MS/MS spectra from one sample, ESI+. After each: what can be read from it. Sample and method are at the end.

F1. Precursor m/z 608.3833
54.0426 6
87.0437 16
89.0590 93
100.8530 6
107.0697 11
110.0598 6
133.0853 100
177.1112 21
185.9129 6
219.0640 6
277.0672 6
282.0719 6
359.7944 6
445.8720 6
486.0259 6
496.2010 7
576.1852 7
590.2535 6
Assigned ions: 177.1112 C8H17O4+, 133.0853 C6H13O3+, 89.0590 C4H9O2+. [M+NH4]+ of C26H54O14: HO-PEG13-OH, OCCOCCOCCOCCOCCOCCOCCOCCOCCOCCOCCOCCOCCO. Class: Organooxygen compounds. (p = 0.92). tR 4.1 min.
Chance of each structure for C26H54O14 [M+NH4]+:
  HO-PEG13-OH, OCCOCCOCCOCCOCCOCCOCCOCCOCCOCCOCCOCCOCCO 0.92
  not listed 0.08

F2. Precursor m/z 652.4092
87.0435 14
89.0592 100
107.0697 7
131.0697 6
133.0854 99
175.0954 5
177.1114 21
Peaks explained: 177.1114 C8H17O4+, 133.0854 C6H13O3+, 89.0592 C4H9O2+. [M+NH4]+ of C28H58O15. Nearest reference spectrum HO-PEG14-OH, OCCOCCOCCOCCOCCOCCOCCOCCOCCOCCOCCOCCOCCOCCO; the fit is partial, so an isomer is as likely. tR 4.2 min.

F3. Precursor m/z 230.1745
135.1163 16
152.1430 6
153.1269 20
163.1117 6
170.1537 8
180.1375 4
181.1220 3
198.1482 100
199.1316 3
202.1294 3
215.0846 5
Fragments: 198.1482 C11H20NO2+, 153.1269 C10H17O+, 135.1163 C10H15+. Ion C12H24NO3+, likely [M+H]+ of C12H23NO3; structure open. Class: Fatty Acyls. (p = 0.97). tR 6.6 min.

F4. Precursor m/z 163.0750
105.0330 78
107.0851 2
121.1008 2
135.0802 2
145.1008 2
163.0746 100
The ion is C10H11O2+. (p = 1.00). tR 6.7 min.

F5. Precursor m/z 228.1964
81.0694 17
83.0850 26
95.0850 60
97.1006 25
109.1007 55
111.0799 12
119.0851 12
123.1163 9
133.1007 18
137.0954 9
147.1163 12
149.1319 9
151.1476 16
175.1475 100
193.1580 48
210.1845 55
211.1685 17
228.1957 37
Peaks explained: 210.1845 C13H24NO+, 175.1475 C13H19+, 95.0850 C7H11+. Ion C13H26NO2+, likely [M+H]+ of C13H25NO2; structure open. (p = 0.96). tR 7.2 min.
Chance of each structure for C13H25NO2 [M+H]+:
  13-aminotridec-8-enoic acid, NCCCCC=CCCCCCCC(=O)O 0.39
  not listed 0.61

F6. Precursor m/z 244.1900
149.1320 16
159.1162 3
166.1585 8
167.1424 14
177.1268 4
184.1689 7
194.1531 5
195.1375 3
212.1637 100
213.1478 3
Fragments: 212.1637 C12H22NO2+, 167.1424 C11H19O+, 149.1320 C11H17+. Ion C13H26NO3+, likely [M+H]+ of C13H25NO3; structure open. (p = 0.98). tR 7.3 min.

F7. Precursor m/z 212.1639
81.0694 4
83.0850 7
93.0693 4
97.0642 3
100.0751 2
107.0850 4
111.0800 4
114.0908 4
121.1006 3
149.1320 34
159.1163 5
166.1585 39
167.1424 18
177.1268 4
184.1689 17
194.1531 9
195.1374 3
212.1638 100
Fragments: 167.1424 C11H19O+, 166.1585 C11H20N+, 149.1320 C11H17+. The ion is C12H22NO2+. (p = 1.00). tR 7.4 min.

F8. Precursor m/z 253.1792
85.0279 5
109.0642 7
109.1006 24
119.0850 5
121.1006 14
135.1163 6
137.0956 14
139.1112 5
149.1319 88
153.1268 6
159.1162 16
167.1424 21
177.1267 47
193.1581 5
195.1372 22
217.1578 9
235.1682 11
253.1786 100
Ion C15H25O3+, likely [M+H]+ of C15H24O3; structure open. (p = 0.88). tR 7.5 min.

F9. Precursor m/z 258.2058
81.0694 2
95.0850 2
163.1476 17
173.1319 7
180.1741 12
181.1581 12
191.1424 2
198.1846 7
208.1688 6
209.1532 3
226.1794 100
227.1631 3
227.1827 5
Fragment formulas: 226.1794 C13H24NO2+, 181.1581 C12H21O+, 180.1741 C12H22N+, 163.1476 C12H19+. Ion C14H28NO3+, likely [M+H]+ of C14H27NO3; structure open. (p = 0.97). tR 8.1 min.
Chance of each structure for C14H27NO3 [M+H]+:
  COC(=O)CCCCCCCCCCCC(N)=O (in silico) 0.09
  14-amino-14-oxotetradecanoic acid, NC(=O)CCCCCCCCCCCCC(=O)O (in silico) 0.03
  not listed 0.88

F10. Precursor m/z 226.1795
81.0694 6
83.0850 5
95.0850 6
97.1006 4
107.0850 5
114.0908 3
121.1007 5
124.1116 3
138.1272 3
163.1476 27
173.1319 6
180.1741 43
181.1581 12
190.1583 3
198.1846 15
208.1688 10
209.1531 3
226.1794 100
Fragments: 198.1846 C12H24NO+, 180.1741 C12H22N+, 163.1476 C12H19+. The ion is C13H24NO2+. (p = 1.00). tR 8.1 min.

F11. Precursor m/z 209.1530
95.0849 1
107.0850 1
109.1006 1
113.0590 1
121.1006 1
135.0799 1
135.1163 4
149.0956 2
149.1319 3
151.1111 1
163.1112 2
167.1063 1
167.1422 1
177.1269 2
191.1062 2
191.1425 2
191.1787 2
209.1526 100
The ion is C13H21O2+. (p = 1.00). tR 8.1 min.

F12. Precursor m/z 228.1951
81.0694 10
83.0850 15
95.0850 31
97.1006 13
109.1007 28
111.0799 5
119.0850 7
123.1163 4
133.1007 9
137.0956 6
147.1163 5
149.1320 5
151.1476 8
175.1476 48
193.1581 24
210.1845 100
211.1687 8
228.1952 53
Main product ions: 210.1845 C13H24NO+, 193.1581 C13H21O+, 175.1476 C13H19+, 109.1007 C8H13+, 95.0850 C7H11+, 83.0850 C6H11+. The ion is C13H26NO2+. Class: Fatty Acyls. (p = 1.00). tR 8.3 min.

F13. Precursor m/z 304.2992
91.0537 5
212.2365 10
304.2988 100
Fragment formulas: 212.2365 C14H30N+, 91.0537 C7H7+. [M]+ of C21H38N: Benzododecinium, CCCCCCCCCCCC[N+](C)(C)Cc1ccccc1, or an isomer much like it. (p = 0.97). tR 8.8 min.
Chance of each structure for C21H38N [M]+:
  Benzododecinium, CCCCCCCCCCCC[N+](C)(C)Cc1ccccc1 0.97
  not listed 0.03

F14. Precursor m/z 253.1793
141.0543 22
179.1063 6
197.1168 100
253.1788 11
Fragment formulas: 197.1168 C11H17O3+, 179.1063 C11H15O2+, 141.0543 C7H9O3+. Ion C15H25O3+, likely [M+H]+ of C15H24O3; structure open. (p = 0.98). tR 9.0 min.

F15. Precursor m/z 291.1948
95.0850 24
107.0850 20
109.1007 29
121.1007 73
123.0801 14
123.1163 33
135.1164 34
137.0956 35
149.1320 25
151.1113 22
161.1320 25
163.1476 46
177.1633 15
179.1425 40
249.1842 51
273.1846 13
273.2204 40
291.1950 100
The ion is C18H27O3+. (p = 0.97). tR 9.2 min.

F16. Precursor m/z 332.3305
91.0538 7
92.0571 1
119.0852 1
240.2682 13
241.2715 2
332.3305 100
[M]+ of C23H42N: Benzyl-dimethyl-tetradecylammonium, CCCCCCCCCCCCCC[N+](C)(C)Cc1ccccc1, or an isomer much like it. Class: Benzene and substituted derivatives. (p = 0.97). tR 9.3 min.
Chance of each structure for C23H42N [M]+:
  Benzyl-dimethyl-tetradecylammonium, CCCCCCCCCCCCCC[N+](C)(C)Cc1ccccc1 0.97
  not listed 0.03

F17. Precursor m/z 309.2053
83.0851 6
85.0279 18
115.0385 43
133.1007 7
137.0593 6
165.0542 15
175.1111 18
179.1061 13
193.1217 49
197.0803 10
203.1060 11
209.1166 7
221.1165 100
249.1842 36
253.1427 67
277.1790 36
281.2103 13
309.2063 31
Fragments: 253.1427 C14H21O4+, 221.1165 C13H17O3+, 193.1217 C12H17O2+, 115.0385 C5H7O3+. The ion is C18H29O4+. (p = 0.99). tR 9.4 min.

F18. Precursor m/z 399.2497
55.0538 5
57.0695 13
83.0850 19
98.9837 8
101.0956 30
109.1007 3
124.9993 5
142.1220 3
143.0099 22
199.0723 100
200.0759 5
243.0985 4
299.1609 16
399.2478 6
C18H39O7P, seen as [M+H]+. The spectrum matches Tri(butoxyethyl)phosphate, CCCCOCCOP(=O)(OCCOCCCC)OCCOCCCC (MSI level 2). tR 9.6 min.

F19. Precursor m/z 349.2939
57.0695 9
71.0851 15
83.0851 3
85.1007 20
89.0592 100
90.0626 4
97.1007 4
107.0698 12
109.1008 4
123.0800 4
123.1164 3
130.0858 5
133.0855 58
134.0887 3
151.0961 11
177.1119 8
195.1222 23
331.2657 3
Fragments: 195.1222 C8H19O5+, 85.1007 C6H13+. Ion C19H41O5+, likely [M+H]+ of C19H40O5; structure open. (p = 0.97). tR 10.0 min.
Chance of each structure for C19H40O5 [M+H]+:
  2-[2-[2-(2-undecoxyethoxy)ethoxy]ethoxy]ethanol, CCCCCCCCCCCOCCOCCOCCOCCO 0.30
  2-[2-[2-[2-(3-methyldecoxy)ethoxy]ethoxy]ethoxy]ethanol, CCCCCCCC(C)CCOCCOCCOCCOCCO 0.06
  2-[2-[2-[2-(2-methyldecoxy)ethoxy]ethoxy]ethoxy]ethanol, CCCCCCCCC(C)COCCOCCOCCOCCO 0.05
  2-[2-[2-[2-(9-methyldecoxy)ethoxy]ethoxy]ethoxy]ethanol, CC(C)CCCCCCCCOCCOCCOCCOCCO 0.04
  2-[2-[2-[2-(4-methyldecoxy)ethoxy]ethoxy]ethoxy]ethanol, CCCCCCC(C)CCCOCCOCCOCCOCCO 0.03
  not listed 0.52

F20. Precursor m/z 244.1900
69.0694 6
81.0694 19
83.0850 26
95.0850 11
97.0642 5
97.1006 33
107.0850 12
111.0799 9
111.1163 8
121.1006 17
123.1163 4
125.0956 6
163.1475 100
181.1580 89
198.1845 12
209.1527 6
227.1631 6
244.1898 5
Main product ions: 181.1580 C12H21O+, 163.1475 C12H19+, 97.1006 C7H13+, 83.0850 C6H11+. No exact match. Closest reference: Brassylic acid, O=C(O)CCCCCCCCCCCC(=O)O ([M+H]+ 245.1747), shifted by -0.9840 (+HN -O). Likely C13H25NO3, observed as [M+H]+. Reads as O replaced by NH (such as acid to amide). The link is tentative. tR 11.0 min.

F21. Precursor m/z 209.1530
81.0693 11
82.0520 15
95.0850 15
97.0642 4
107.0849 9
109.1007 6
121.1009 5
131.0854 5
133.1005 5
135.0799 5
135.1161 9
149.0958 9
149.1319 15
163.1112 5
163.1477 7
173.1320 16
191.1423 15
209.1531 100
Main product ions: 191.1423 C13H19O+, 173.1320 C13H17+, 149.1319 C11H17+, 135.1161 C10H15+, 95.0850 C7H11+, 81.0693 C6H9+. The ion is C13H21O2+. (p = 1.00). tR 11.0 min.

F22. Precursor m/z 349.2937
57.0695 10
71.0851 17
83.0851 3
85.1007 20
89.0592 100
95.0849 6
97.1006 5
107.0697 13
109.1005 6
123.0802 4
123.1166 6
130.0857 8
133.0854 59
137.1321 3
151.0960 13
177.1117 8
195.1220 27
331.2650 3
Assigned ions: 195.1220 C8H19O5+, 85.1007 C6H13+, 71.0851 C5H11+. Ion C19H41O5+, likely [M+H]+ of C19H40O5; structure open. (p = 0.98). tR 11.0 min.
Chance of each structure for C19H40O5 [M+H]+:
  2-[2-[2-(2-undecoxyethoxy)ethoxy]ethoxy]ethanol, CCCCCCCCCCCOCCOCCOCCOCCO 0.43
  not listed 0.57

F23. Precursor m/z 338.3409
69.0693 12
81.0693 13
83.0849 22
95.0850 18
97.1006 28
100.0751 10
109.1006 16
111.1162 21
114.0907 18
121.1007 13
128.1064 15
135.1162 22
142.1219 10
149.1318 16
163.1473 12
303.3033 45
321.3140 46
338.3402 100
Fragments: 321.3140 C22H41O+, 303.3033 C22H39+, 97.1006 C7H13+. Ion C22H44NO+, likely [M+H]+ of C22H43NO; structure open. (p = 1.00). tR 11.1 min.

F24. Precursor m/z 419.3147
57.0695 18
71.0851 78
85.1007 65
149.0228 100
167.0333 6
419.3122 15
Assigned ions: 167.0333 C8H7O4+, 149.0228 C8H5O3+, 85.1007 C6H13+, 71.0851 C5H11+, 57.0695 C4H9+. Best formula C26H42O4 as [M+H]+; not identified further. tR 11.7 min.

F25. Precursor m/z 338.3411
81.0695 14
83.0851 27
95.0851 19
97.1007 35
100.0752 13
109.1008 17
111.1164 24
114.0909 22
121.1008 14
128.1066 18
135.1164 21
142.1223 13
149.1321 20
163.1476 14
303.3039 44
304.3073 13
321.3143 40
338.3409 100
Ion C22H44NO+, likely [M+H]+ of C22H43NO; structure open. (p = 0.99). tR 12.0 min.

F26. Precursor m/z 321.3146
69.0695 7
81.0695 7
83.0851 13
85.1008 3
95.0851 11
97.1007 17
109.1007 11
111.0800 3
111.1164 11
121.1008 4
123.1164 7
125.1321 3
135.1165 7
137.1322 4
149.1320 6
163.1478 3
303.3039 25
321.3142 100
Assigned ions: 303.3039 C22H39+, 97.1007 C7H13+. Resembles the [M+H-H2O]+ spectrum of FA 18:1 (m/z 265.2526); the precursor differs by +C4H8. That gives C22H41O+. Reads as C4H8 more (longer chain). Co-elutes with F25, which gives this ion as a fragment: possibly formed in the source. tR 12.1 min.

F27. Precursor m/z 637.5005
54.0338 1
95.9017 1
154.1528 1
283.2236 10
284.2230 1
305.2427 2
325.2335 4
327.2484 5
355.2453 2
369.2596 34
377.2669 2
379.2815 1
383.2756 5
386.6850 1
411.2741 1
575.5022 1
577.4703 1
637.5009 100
Not annotated. tR 12.5 min.

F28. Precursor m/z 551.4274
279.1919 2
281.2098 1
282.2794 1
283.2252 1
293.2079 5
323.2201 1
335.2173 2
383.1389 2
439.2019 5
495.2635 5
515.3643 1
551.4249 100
No annotation. tR 12.6 min.

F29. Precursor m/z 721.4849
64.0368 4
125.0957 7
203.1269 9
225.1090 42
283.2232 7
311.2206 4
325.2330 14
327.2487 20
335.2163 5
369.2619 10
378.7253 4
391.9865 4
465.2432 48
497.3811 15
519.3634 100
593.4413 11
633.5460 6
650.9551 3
Fragment formulas: 519.3634 C29H52NaO6+, 497.3811 C29H53O6+, 465.2432 C23H38NaO8+, 327.2487 C17H36NaO4+, 325.2330 C17H34NaO4+, 225.1090 C10H18NaO4+. Ion C39H70NaO10+, likely [M+Na]+ of C39H70O10; structure open. Class: Glycerolipids. (p = 0.93). tR 12.7 min.
Chance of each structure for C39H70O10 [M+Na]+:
  CCCCCCCCCCCCCCCC(=O)OCC(COC(=O)CCCCCCCC(=O)OC)OC(=O)CCCCCCCC(=O)OC (in silico) 0.16
  CCCCCCCCCCCCCCCC(=O)OC(COC(=O)CCCCCCCC(=O)OC)COC(=O)CCCCCCCC(=O)OC (in silico) 0.05
  not listed 0.79

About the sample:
Source given for the study: environmental samples
Mass spectrometer: Q Exactive
Material: deep seawater dissolved organic matter
Setting: GOSHIP cruise, Pacific, deep water (>500 m)
Title: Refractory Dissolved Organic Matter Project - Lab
